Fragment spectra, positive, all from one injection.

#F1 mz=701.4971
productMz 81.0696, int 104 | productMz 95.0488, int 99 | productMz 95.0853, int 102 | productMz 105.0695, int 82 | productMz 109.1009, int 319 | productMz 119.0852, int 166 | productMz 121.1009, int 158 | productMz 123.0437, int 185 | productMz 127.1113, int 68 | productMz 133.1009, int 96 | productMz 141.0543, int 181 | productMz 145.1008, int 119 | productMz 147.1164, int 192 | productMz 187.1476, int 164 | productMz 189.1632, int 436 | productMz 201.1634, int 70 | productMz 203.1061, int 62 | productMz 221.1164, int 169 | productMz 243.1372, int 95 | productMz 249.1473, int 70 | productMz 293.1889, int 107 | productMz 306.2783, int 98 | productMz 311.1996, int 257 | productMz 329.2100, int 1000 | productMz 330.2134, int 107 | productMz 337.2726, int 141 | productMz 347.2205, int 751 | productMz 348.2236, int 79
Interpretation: C42H69O8+; most likely C42H68O8 as [M+H]+. No structure assigned. Estimated probability 0.78. RT = 9.2 min.
Fragment ions: 81.0696 = C6H9+; 95.0488 = C6H7O+; 95.0853 = C7H11+; 105.0695 = C8H9+; 109.1009 = C8H13+; 119.0852 = C9H11+; 123.0437 = C7H7O2+; 127.1113 = C8H15O+; 133.1009 = C10H13+; 141.0543 = C7H9O3+; 145.1008 = C11H13+; 147.1164 = C11H15+; 187.1476 = C14H19+; 189.1632 = C14H21+; 201.1634 = C15H21+; 203.1061 = C13H15O2+; 221.1164 = C13H17O3+; 243.1372 = C16H19O2+; 249.1473 = C15H21O3+; 293.1889 = C21H25O+; 311.1996 = C21H27O2+; 329.2100 = C21H29O3+; 337.2726 = C21H37O3+; 347.2205 = C21H31O4+

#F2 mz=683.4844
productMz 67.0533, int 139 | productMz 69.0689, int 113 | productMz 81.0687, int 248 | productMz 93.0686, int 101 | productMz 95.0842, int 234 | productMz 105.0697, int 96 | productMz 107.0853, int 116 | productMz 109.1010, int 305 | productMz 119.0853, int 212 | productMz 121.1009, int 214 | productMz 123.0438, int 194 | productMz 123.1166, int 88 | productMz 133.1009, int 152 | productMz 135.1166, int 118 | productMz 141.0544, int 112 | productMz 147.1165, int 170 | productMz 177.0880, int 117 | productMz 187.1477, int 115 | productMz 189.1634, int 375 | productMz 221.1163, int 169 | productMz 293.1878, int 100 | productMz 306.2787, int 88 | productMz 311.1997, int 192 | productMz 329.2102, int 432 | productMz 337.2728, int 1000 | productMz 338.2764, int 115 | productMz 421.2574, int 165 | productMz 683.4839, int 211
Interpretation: The ion is C40H68NaO7+. Another ion of the same compound would help confirm this. Estimated probability 0.95. RT = 9.2 min.
Fragment ions: 67.0533 = C5H7+; 69.0689 = C5H9+; 81.0687 = C6H9+; 105.0697 = C8H9+; 107.0853 = C8H11+; 109.1010 = C8H13+; 119.0853 = C9H11+; 123.0438 = C7H7O2+; 123.1166 = C9H15+; 133.1009 = C10H13+; 135.1166 = C10H15+; 141.0544 = C7H9O3+; 147.1165 = C11H15+; 177.0880 = C9H14NaO2+; 187.1477 = C14H19+; 189.1634 = C14H21+; 221.1163 = C13H17O3+; 293.1878 = C19H26NaO+; 311.1997 = C21H27O2+; 329.2102 = C21H29O3+; 337.2728 = C21H37O3+; 421.2574 = C24H37O6+; 683.4839 = C40H68NaO7+ precursor

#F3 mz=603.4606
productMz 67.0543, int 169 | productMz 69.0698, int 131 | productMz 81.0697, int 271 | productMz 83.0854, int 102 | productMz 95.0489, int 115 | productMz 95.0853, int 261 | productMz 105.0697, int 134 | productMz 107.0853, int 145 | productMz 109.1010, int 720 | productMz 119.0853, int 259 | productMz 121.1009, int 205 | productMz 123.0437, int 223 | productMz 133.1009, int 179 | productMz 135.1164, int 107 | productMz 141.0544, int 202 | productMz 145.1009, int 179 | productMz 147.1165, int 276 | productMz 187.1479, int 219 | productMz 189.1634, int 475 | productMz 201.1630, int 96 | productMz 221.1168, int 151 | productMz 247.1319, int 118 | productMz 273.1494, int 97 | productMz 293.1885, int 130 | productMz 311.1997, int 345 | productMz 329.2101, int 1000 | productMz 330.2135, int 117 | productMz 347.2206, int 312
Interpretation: C37H63O6+; most likely C37H62O6 as [M+H]+. No structure assigned. Estimated probability 0.80. RT = 9.2 min.
Fragment ions: 67.0543 = C5H7+; 69.0698 = C5H9+; 81.0697 = C6H9+; 83.0854 = C6H11+; 95.0489 = C6H7O+; 95.0853 = C7H11+; 105.0697 = C8H9+; 107.0853 = C8H11+; 109.1010 = C8H13+; 119.0853 = C9H11+; 123.0437 = C7H7O2+; 133.1009 = C10H13+; 135.1164 = C10H15+; 141.0544 = C7H9O3+; 145.1009 = C11H13+; 147.1165 = C11H15+; 187.1479 = C14H19+; 189.1634 = C14H21+; 201.1630 = C15H21+; 221.1168 = C13H17O3+; 247.1319 = C15H19O3+; 293.1885 = C21H25O+; 311.1997 = C21H27O2+; 329.2101 = C21H29O3+; 347.2206 = C21H31O4+

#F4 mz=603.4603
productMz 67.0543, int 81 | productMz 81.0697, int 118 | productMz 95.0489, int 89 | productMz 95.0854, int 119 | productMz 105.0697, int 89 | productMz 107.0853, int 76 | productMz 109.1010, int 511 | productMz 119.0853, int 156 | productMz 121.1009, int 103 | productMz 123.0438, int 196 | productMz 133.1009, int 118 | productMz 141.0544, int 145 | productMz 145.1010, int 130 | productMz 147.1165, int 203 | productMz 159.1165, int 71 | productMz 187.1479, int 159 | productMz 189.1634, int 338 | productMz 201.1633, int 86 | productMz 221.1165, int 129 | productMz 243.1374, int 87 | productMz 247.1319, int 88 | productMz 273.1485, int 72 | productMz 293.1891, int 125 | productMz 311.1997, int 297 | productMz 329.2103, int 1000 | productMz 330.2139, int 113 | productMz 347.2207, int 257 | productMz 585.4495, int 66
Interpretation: C37H63O6+; most likely C37H62O6 as [M+H]+. No structure assigned. Estimated probability 0.80. RT = 9.8 min.
Fragment ions: 67.0543 = C5H7+; 81.0697 = C6H9+; 95.0489 = C6H7O+; 95.0854 = C7H11+; 105.0697 = C8H9+; 107.0853 = C8H11+; 109.1010 = C8H13+; 119.0853 = C9H11+; 123.0438 = C7H7O2+; 133.1009 = C10H13+; 141.0544 = C7H9O3+; 145.1010 = C11H13+; 147.1165 = C11H15+; 159.1165 = C12H15+; 187.1479 = C14H19+; 189.1634 = C14H21+; 201.1633 = C15H21+; 221.1165 = C13H17O3+; 243.1374 = C16H19O2+; 247.1319 = C15H19O3+; 273.1485 = C17H21O3+; 293.1891 = C21H25O+; 311.1997 = C21H27O2+; 329.2103 = C21H29O3+; 347.2207 = C21H31O4+; 585.4495 = C37H61O5+ (loss of H2O)

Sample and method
Organism: Alternaria
MS platform: Q Exactive
Study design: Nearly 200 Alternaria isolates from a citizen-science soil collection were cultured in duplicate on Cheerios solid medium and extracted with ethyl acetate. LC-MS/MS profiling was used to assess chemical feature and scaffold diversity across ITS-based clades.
Sample metadata: extract: ethyl acetate; method: C18 reverse phase, positive ESI, Q Exactive; time: 3 weeks; material: fungal culture extract
Project: Chemical and Genetic Fungal Diversity
Tags: LCMS, ALTERNARIA
